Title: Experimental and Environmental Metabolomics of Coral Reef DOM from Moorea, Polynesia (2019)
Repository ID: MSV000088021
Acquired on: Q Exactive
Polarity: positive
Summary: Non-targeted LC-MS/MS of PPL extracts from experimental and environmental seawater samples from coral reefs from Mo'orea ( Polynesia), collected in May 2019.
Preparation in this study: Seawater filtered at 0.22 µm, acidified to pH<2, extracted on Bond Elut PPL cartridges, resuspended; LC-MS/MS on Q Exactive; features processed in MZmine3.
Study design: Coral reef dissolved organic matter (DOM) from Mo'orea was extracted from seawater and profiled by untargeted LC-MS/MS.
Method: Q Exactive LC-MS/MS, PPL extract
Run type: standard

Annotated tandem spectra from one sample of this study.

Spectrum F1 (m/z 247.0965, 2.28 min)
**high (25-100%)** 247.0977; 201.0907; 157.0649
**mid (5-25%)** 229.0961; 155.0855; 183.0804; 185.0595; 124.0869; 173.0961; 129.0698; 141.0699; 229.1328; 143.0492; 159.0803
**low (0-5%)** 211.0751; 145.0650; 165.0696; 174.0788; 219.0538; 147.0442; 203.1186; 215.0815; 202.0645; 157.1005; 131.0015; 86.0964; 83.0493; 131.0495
Ion formula C14H15O4+; adduct and structure open. Estimated probability 1.00.
Peak assignments: 247.0977: C14H15O4+ (precursor); 211.0751: C14H11O2+; 201.0907: C13H13O2+; 185.0595: C12H9O2+; 183.0804: C13H11O+; 173.0961: C12H13O+; 165.0696: C13H9+; 159.0803: C11H11O+; 157.0649: C11H9O+; 155.0855: C12H11+; 145.0650: C10H9O+; 143.0492: C10H7O+; 141.0699: C11H9+; 129.0698: C10H9+

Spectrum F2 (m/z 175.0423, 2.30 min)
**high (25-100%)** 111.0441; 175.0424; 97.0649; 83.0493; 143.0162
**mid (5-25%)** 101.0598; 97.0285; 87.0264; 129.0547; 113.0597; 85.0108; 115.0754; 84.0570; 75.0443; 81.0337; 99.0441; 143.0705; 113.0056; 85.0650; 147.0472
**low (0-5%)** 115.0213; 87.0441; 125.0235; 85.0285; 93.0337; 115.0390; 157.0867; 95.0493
Tentative composition C7H11O3S+. Estimated probability 0.81.
Peak assignments: 175.0424: C7H11O3S+ (precursor); 147.0472: C6H11O2S+; 143.0705: C7H11O3+; 143.0162: C6H7O2S+; 129.0547: C6H9O3+; 115.0754: C6H11O2+; 115.0213: C5H7OS+; 113.0597: C6H9O2+; 113.0056: C5H5OS+; 111.0441: C6H7O2+; 101.0598: C5H9O2+; 99.0441: C5H7O2+; 97.0649: C6H9O+; 97.0285: C5H5O2+; 87.0441: C4H7O2+; 87.0264: C4H7S+; 85.0650: C5H9O+; 85.0108: C4H5S+; 83.0493: C5H7O+; 81.0337: C5H5O+; 75.0443: C3H7O2+

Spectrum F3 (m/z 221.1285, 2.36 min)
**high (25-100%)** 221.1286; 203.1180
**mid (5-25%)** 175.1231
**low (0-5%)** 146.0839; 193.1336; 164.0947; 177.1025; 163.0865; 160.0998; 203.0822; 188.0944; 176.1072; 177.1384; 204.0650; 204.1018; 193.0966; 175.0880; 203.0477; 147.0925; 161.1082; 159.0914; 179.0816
Likely formula C12H16N2O2 ([M+H]+, ion C12H17N2O2+). Estimated probability 0.76.
Peak assignments: 221.1286: C12H17N2O2+ (precursor); 203.1180: C12H15N2O+; 193.1336: C11H17N2O+; 177.1025: C10H13N2O+; 175.1231: C11H15N2+; 163.0865: C9H11N2O+; 146.0839: C9H10N2+•

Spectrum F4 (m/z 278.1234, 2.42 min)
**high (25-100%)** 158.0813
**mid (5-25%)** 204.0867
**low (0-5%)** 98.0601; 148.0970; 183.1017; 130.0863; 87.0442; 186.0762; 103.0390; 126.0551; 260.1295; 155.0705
Likely formula C11H19NO7 ([M+H]+, ion C11H20NO7+). Estimated probability 0.97.
Peak assignments: 204.0867: C8H14NO5+; 158.0813: C7H12NO3+

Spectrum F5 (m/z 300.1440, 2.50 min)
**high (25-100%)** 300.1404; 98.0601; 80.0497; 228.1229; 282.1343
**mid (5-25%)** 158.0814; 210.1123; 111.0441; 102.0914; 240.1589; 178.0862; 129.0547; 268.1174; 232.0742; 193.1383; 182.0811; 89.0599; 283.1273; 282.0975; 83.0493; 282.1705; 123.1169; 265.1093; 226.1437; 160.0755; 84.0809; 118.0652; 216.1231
Unassigned.

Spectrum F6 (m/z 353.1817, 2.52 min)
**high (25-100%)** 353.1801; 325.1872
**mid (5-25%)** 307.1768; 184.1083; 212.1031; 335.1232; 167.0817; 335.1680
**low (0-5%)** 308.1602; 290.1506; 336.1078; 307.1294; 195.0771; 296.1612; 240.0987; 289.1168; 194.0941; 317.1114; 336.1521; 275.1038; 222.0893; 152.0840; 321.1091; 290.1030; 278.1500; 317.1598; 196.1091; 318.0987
Ion formula C16H25N4O5+; adduct and structure open. Estimated probability 1.00.
Peak assignments: 353.1801: C16H25N4O5+ (precursor); 325.1872: C15H25N4O4+; 308.1602: C15H22N3O4+; 307.1768: C15H23N4O3+; 307.1294: C15H19N2O5+; 296.1612: C14H22N3O4+; 290.1506: C15H20N3O3+; 240.0987: C10H14N3O4+; 212.1031: C9H14N3O3+; 195.0771: C9H11N2O3+; 184.1083: C8H14N3O2+; 167.0817: C8H11N2O2+

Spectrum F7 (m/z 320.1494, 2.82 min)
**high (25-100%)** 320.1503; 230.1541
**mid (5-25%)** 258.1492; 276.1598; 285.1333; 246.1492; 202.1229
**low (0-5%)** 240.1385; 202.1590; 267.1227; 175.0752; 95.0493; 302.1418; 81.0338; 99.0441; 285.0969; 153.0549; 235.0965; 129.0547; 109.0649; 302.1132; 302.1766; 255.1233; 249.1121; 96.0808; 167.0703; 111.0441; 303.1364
Likely formula C17H21NO5 ([M+H]+, ion C17H22NO5+). Estimated probability 0.85.
Peak assignments: 320.1503: C17H22NO5+ (precursor); 276.1598: C16H22NO3+; 267.1227: C14H19O5+; 258.1492: C16H20NO2+; 246.1492: C15H20NO2+; 240.1385: C16H18NO+; 235.0965: C13H15O4+; 230.1541: C15H20NO+; 202.1590: C14H20N+; 202.1229: C13H16NO+; 175.0752: C11H11O2+; 153.0549: C8H9O3+; 99.0441: C5H7O2+; 95.0493: C6H7O+; 81.0338: C5H5O+

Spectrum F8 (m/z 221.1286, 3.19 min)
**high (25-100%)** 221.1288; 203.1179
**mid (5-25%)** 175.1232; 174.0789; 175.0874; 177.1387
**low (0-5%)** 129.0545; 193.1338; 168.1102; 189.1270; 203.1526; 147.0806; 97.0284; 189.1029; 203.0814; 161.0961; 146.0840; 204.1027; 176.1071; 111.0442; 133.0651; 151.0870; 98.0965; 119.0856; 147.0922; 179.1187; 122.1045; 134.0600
Likely formula C12H16N2O2 ([M+H]+, ion C12H17N2O2+). Estimated probability 0.83.
Peak assignments: 221.1288: C12H17N2O2+ (precursor); 204.1027: C12H14NO2+; 203.1179: C12H15N2O+; 193.1338: C11H17N2O+; 189.1029: C11H13N2O+; 177.1387: C11H17N2+; 176.1071: C11H14NO+; 175.1232: C11H15N2+; 175.0874: C10H11N2O+; 174.0789: C10H10N2O+•; 161.0961: C11H13O+; 147.0806: C10H11O+; 133.0651: C9H9O+; 111.0442: C6H7O2+; 97.0284: C5H5O2+

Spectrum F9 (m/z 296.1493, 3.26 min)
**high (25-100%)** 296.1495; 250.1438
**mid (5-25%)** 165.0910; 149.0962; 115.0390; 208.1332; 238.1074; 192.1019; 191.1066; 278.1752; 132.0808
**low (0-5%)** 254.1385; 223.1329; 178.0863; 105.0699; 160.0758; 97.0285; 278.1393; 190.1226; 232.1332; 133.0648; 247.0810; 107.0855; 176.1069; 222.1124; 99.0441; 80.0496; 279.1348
Likely formula C15H21NO5 ([M+H]+, ion C15H22NO5+). Estimated probability 0.89.
Peak assignments: 296.1495: C15H22NO5+ (precursor); 278.1393: C15H20NO4+; 254.1385: C13H20NO4+; 250.1438: C14H20NO3+; 238.1074: C12H16NO4+; 232.1332: C14H18NO2+; 223.1329: C13H19O3+; 222.1124: C12H16NO3+; 208.1332: C12H18NO2+; 192.1019: C11H14NO2+; 191.1066: C12H15O2+; 190.1226: C12H16NO+; 178.0863: C10H12NO2+; 176.1069: C11H14NO+; 165.0910: C10H13O2+; 160.0758: C10H10NO+; 149.0962: C10H13O+; 133.0648: C9H9O+; 132.0808: C9H10N+; 115.0390: C5H7O3+; 107.0855: C8H11+; 105.0699: C8H9+; 99.0441: C5H7O2+; 97.0285: C5H5O2+; 80.0496: C5H6N+

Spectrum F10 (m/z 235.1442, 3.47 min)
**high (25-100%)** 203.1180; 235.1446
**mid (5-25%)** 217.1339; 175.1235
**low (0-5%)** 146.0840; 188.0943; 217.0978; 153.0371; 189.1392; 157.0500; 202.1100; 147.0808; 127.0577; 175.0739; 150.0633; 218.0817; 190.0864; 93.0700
Likely formula C13H18N2O2 ([M+H]+, ion C13H19N2O2+). Estimated probability 0.74.
Peak assignments: 235.1446: C13H19N2O2+ (precursor); 217.1339: C13H17N2O+; 203.1180: C12H15N2O+; 175.1235: C11H15N2+

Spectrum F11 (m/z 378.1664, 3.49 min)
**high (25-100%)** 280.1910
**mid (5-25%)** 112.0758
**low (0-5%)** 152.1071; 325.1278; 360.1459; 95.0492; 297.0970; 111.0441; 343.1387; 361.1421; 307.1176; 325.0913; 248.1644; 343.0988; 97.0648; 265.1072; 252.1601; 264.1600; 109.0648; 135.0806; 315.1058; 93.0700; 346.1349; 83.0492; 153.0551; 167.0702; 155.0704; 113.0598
No confident match or formula.

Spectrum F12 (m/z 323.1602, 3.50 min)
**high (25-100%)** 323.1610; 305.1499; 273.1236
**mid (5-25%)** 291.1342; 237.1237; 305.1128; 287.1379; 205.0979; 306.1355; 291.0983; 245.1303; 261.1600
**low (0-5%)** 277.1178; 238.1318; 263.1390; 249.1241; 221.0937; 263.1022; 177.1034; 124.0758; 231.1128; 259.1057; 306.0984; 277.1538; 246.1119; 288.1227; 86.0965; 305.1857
Ion formula C16H23N2O5+; adduct and structure open. Estimated probability 0.97.
Peak assignments: 323.1610: C16H23N2O5+ (precursor); 305.1499: C16H21N2O4+; 291.1342: C15H19N2O4+; 288.1227: C16H18NO4+; 277.1178: C14H17N2O4+; 273.1236: C15H17N2O3+; 263.1390: C14H19N2O3+; 263.1022: C13H15N2O4+; 261.1600: C15H21N2O2+; 249.1241: C13H17N2O3+; 246.1119: C14H16NO3+; 238.1318: C12H18N2O3+•; 237.1237: C12H17N2O3+; 231.1128: C13H15N2O2+; 205.0979: C11H13N2O2+; 177.1034: C10H13N2O+; 124.0758: C7H10NO+; 86.0965: C5H12N+

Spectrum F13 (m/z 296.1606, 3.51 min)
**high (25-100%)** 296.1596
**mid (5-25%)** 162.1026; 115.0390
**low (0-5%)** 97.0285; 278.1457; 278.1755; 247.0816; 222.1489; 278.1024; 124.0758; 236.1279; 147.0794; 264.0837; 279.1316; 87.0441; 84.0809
Tentative composition C14H22N3O4+. Another ion of the same compound would help confirm this. Estimated probability 0.52.
Peak assignments: 296.1596: C14H22N3O4+ (precursor); 222.1489: C13H20NO2+; 162.1026: C9H12N3+; 115.0390: C5H7O3+; 97.0285: C5H5O2+

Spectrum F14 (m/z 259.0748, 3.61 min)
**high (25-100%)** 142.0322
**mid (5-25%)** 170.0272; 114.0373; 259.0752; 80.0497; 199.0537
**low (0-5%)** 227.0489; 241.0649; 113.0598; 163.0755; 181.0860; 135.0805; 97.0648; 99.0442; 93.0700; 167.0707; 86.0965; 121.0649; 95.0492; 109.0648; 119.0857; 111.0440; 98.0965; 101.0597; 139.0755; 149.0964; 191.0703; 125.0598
Likely formula C10H14N2O4S ([M+H]+, ion C10H15N2O4S+). Class: Carboxylic acids and derivatives. Estimated probability 0.98.
Peak assignments: 259.0752: C10H15N2O4S+ (precursor); 227.0489: C9H11N2O3S+; 199.0537: C8H11N2O2S+; 170.0272: C7H8NO2S+; 142.0322: C6H8NOS+; 114.0373: C5H8NS+; 80.0497: C5H6N+

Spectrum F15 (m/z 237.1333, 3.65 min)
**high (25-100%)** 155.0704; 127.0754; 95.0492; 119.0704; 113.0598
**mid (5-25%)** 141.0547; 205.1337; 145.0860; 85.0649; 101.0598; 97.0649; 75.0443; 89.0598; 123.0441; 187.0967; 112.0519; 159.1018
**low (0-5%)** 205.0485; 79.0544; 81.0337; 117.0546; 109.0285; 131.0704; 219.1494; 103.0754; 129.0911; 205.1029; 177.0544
Likely formula C10H20O6 ([M+H]+, ion C10H21O6+). Estimated probability 0.99.
Peak assignments: 187.0967: C9H15O4+; 159.1018: C8H15O3+; 155.0704: C8H11O3+; 145.0860: C7H13O3+; 141.0547: C7H9O3+; 127.0754: C7H11O2+; 123.0441: C7H7O2+; 119.0704: C5H11O3+; 113.0598: C6H9O2+; 101.0598: C5H9O2+; 97.0649: C6H9O+; 95.0492: C6H7O+; 89.0598: C4H9O2+; 85.0649: C5H9O+; 75.0443: C3H7O2+

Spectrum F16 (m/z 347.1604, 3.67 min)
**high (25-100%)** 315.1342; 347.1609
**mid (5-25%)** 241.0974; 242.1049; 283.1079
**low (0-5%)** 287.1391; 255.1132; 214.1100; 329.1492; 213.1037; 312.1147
Ion formula C18H23N2O5+; adduct and structure open. Estimated probability 1.00.
Peak assignments: 347.1609: C18H23N2O5+ (precursor); 315.1342: C17H19N2O4+; 287.1391: C16H19N2O3+; 283.1079: C16H15N2O3+; 241.0974: C14H13N2O2+

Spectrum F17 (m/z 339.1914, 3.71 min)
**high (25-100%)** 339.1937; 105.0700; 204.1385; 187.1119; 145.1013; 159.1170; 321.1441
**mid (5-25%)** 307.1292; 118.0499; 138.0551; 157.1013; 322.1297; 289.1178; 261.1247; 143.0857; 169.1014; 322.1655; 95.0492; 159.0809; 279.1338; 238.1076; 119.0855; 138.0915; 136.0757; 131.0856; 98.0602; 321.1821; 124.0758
Best formula C17H26N2O5 as [M+H]+; not identified further.
Peak assignments: 339.1937: C17H27N2O5+ (precursor); 322.1655: C17H24NO5+; 321.1821: C17H25N2O4+; 279.1338: C14H19N2O4+; 238.1076: C12H16NO4+; 204.1385: C13H18NO+; 187.1119: C13H15O+; 169.1014: C13H13+; 159.1170: C12H15+; 159.0809: C11H11O+; 157.1013: C12H13+; 145.1013: C11H13+; 143.0857: C11H11+; 138.0915: C8H12NO+; 138.0551: C7H8NO2+; 136.0757: C8H10NO+; 131.0856: C10H11+; 124.0758: C7H10NO+; 119.0855: C9H11+; 118.0499: C4H8NO3+; 105.0700: C8H9+; 98.0602: C5H8NO+; 95.0492: C6H7O+

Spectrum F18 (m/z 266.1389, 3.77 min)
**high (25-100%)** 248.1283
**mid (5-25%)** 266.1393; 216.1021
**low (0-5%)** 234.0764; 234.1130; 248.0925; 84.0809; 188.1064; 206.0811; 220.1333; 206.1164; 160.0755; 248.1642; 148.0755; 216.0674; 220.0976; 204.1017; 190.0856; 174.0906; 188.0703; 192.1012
Level 3: related to the [M+H]+ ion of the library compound, CCCNc1c(O)cccc1C(=O)O, with +C4H6O (+70.0419 Da). Likely C14H19NO4, observed as [M+H]+. The link is tentative.
Peak assignments: 266.1393: C14H20NO4+ (precursor); 248.1283: C14H18NO3+; 220.1333: C13H18NO2+; 206.0811: C11H12NO3+; 204.1017: C12H14NO2+; 192.1012: C11H14NO2+; 160.0755: C10H10NO+; 148.0755: C9H10NO+

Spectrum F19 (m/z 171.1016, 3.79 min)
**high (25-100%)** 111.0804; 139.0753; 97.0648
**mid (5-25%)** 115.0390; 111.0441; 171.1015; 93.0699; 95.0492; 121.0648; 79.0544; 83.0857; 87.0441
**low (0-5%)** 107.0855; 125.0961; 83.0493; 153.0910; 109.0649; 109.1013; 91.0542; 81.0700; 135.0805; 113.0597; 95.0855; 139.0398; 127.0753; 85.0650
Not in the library, but it fragments like Methyl jasmonate (CCC=CCC1C(=O)CCC1CC(=O)OC) offset by -54.0470 = -C4H6. That gives C9H14O3 ([M+H]+). The formula is firmer than the structure.
Peak assignments: 171.1015: C9H15O3+ (precursor); 153.0910: C9H13O2+; 139.0753: C8H11O2+; 135.0805: C9H11O+; 121.0648: C8H9O+; 115.0390: C5H7O3+; 111.0804: C7H11O+; 111.0441: C6H7O2+; 109.1013: C8H13+; 109.0649: C7H9O+; 107.0855: C8H11+; 97.0648: C6H9O+; 95.0855: C7H11+; 95.0492: C6H7O+; 93.0699: C7H9+; 91.0542: C7H7+; 85.0650: C5H9O+; 83.0857: C6H11+; 83.0493: C5H7O+; 81.0700: C6H9+; 79.0544: C6H7+

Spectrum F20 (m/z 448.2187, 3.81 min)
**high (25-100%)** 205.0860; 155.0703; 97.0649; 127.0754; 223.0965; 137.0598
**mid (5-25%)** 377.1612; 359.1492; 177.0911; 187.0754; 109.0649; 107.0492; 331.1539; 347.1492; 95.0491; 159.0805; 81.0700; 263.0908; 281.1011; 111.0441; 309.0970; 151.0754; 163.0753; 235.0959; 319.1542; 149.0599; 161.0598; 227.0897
Likely formula C20H30O10 ([M+NH4]+, ion C20H34NO10+). Estimated probability 0.97.
Peak assignments: 359.1492: C20H23O6+; 347.1492: C19H23O6+; 331.1539: C19H23O5+; 319.1542: C18H23O5+; 235.0959: C13H15O4+; 223.0965: C12H15O4+; 205.0860: C12H13O3+; 187.0754: C12H11O2+; 177.0911: C11H13O2+; 163.0753: C10H11O2+; 161.0598: C10H9O2+; 159.0805: C11H11O+; 155.0703: C8H11O3+; 151.0754: C9H11O2+; 149.0599: C9H9O2+; 137.0598: C8H9O2+; 127.0754: C7H11O2+; 111.0441: C6H7O2+; 109.0649: C7H9O+; 107.0492: C7H7O+; 97.0649: C6H9O+; 95.0491: C6H7O+; 81.0700: C6H9+

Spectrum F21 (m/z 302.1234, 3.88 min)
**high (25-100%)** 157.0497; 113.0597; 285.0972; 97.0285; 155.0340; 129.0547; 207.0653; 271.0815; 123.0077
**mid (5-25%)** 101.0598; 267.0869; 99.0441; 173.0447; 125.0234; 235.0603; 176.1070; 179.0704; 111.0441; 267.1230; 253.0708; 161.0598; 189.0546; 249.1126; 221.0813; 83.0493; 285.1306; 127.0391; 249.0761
Likely formula C13H16O7 ([M+NH4]+, ion C13H20NO7+). Estimated probability 0.99.
Peak assignments: 285.0972: C13H17O7+; 271.0815: C12H15O7+; 267.0869: C13H15O6+; 253.0708: C12H13O6+; 249.0761: C13H13O5+; 235.0603: C12H11O5+; 221.0813: C12H13O4+; 207.0653: C11H11O4+; 189.0546: C11H9O3+; 179.0704: C10H11O3+; 176.1070: C11H14NO+; 173.0447: C7H9O5+; 161.0598: C10H9O2+; 157.0497: C7H9O4+; 155.0340: C7H7O4+; 129.0547: C6H9O3+; 127.0391: C6H7O3+; 125.0234: C6H5O3+; 113.0597: C6H9O2+; 111.0441: C6H7O2+; 101.0598: C5H9O2+; 99.0441: C5H7O2+; 97.0285: C5H5O2+; 83.0493: C5H7O+

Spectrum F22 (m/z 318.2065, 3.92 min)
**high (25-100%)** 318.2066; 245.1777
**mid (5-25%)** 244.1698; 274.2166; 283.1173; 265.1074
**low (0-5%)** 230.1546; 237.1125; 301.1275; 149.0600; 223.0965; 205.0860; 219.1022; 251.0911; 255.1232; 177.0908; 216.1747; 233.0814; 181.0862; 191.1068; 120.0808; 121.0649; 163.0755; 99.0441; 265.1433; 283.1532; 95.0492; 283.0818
Ion formula C19H28NO3+; adduct and structure open. Estimated probability 1.00.
Peak assignments: 318.2066: C19H28NO3+ (precursor); 274.2166: C18H28NO+; 245.1777: C16H23NO+•; 244.1698: C16H22NO+; 230.1546: C15H20NO+; 219.1022: C13H15O3+; 216.1747: C15H22N+; 205.0860: C12H13O3+; 191.1068: C12H15O2+; 181.0862: C10H13O3+; 177.0908: C11H13O2+; 163.0755: C10H11O2+; 149.0600: C9H9O2+; 121.0649: C8H9O+; 120.0808: C8H10N+
